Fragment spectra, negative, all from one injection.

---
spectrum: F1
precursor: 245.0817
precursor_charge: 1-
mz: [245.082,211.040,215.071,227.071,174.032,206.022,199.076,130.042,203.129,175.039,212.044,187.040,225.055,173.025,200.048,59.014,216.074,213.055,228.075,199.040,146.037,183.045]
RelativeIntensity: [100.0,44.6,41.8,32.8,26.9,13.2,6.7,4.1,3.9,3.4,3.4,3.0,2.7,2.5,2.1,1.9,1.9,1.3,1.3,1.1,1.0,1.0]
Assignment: Ion formula C14H13O4-; adduct and structure open. Collision energy 27.5.
Peak formulas, by exact mass: 245.082 C14H13O4- precursor; 227.071 C14H11O3-; 215.071 C13H11O3-; 211.040 C13H7O3-; 199.076 C13H11O2-; 187.040 C11H7O3-; 175.039 C10H7O3-; 174.032 C10H6O3-•; 59.014 C2H3O2-

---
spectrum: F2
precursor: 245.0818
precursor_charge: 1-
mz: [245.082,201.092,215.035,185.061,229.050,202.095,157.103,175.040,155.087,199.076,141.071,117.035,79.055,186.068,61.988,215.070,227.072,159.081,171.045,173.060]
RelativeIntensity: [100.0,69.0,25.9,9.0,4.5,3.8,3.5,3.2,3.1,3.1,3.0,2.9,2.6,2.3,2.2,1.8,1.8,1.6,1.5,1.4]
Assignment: Ion formula C14H13O4-; adduct and structure open. Collision energy 27.5.
Peak formulas, by exact mass: 245.082 C14H13O4- precursor; 229.050 C13H9O4-; 215.035 C12H7O4-; 201.092 C13H13O2-; 199.076 C13H11O2-; 185.061 C12H9O2-; 175.040 C10H7O3-; 157.103 C12H13-; 155.087 C12H11-; 141.071 C11H9-; 117.035 C8H5O-

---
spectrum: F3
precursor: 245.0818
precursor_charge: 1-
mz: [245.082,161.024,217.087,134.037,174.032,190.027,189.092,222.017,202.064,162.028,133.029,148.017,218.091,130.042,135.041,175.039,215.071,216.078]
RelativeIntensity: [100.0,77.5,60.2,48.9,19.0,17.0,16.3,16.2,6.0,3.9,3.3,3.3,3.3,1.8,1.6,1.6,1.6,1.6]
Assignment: Ion formula C14H13O4-; adduct and structure open. Collision energy 27.5.
Peak formulas, by exact mass: 245.082 C14H13O4- precursor; 217.087 C13H13O3-; 190.027 C10H6O4-•; 189.092 C12H13O2-; 174.032 C10H6O3-•; 161.024 C9H5O3-; 134.037 C8H6O2-•; 133.029 C8H5O2-

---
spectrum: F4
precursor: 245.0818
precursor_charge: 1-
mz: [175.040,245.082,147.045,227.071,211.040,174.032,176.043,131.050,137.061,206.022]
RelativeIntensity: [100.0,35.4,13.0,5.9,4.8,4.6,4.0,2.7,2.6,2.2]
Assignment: Ion formula C14H13O4-; adduct and structure open. Collision energy 27.5.
Peak formulas, by exact mass: 245.082 C14H13O4- precursor; 227.071 C14H11O3-; 211.040 C13H7O3-; 175.040 C10H7O3-; 147.045 C9H7O2-

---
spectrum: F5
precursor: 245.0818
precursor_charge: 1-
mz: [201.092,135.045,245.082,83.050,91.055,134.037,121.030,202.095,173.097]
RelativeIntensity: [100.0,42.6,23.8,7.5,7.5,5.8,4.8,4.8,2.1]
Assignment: Ion formula C14H13O4-; adduct and structure open. Collision energy 27.5.
Peak formulas, by exact mass: 245.082 C14H13O4- precursor; 201.092 C13H13O2-; 135.045 C8H7O2-; 121.030 C7H5O2-; 91.055 C7H7-; 83.050 C5H7O-

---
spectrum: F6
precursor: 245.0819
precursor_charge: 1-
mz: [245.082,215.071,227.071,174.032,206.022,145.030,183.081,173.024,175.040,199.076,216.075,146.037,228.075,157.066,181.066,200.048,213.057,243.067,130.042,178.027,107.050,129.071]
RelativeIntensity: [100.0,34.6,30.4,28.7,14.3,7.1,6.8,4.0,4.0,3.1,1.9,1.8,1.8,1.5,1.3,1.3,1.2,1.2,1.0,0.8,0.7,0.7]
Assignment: Ion formula C14H13O4-; adduct and structure open. Class: Coumarins and derivatives. Collision energy 27.5.
Peak formulas, by exact mass: 245.082 C14H13O4- precursor; 227.071 C14H11O3-; 215.071 C13H11O3-; 199.076 C13H11O2-; 183.081 C13H11O-; 175.040 C10H7O3-; 174.032 C10H6O3-•; 157.066 C11H9O-; 145.030 C9H5O2-

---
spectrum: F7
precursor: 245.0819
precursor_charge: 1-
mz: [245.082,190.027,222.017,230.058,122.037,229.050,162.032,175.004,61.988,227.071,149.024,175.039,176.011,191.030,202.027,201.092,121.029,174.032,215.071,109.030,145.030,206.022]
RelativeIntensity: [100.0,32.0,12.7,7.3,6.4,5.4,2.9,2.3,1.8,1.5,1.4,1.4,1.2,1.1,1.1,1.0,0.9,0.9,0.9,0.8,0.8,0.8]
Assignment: Ion formula C14H13O4-; adduct and structure open. Collision energy 27.5.
Peak formulas, by exact mass: 245.082 C14H13O4- precursor; 230.058 C13H10O4-•; 229.050 C13H9O4-; 227.071 C14H11O3-; 190.027 C10H6O4-•; 149.024 C8H5O3-; 122.037 C7H6O2-•

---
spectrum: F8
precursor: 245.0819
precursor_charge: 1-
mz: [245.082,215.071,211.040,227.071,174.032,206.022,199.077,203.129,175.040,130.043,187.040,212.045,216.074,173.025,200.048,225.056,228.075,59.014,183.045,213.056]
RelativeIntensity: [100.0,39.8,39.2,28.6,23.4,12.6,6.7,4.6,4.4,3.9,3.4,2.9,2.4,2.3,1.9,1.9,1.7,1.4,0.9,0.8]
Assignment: Ion formula C14H13O4-; adduct and structure open. Class: Coumarins and derivatives. Collision energy 27.5.
Peak formulas, by exact mass: 245.082 C14H13O4- precursor; 227.071 C14H11O3-; 215.071 C13H11O3-; 211.040 C13H7O3-; 199.077 C13H11O2-; 187.040 C11H7O3-; 175.040 C10H7O3-; 174.032 C10H6O3-•

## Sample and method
Organism listed for the study: Ficus carica
Mass spectrometer: Q Exactive
Project: Reference metabolome of Ficus carica, several tissues, redundant spectra removed
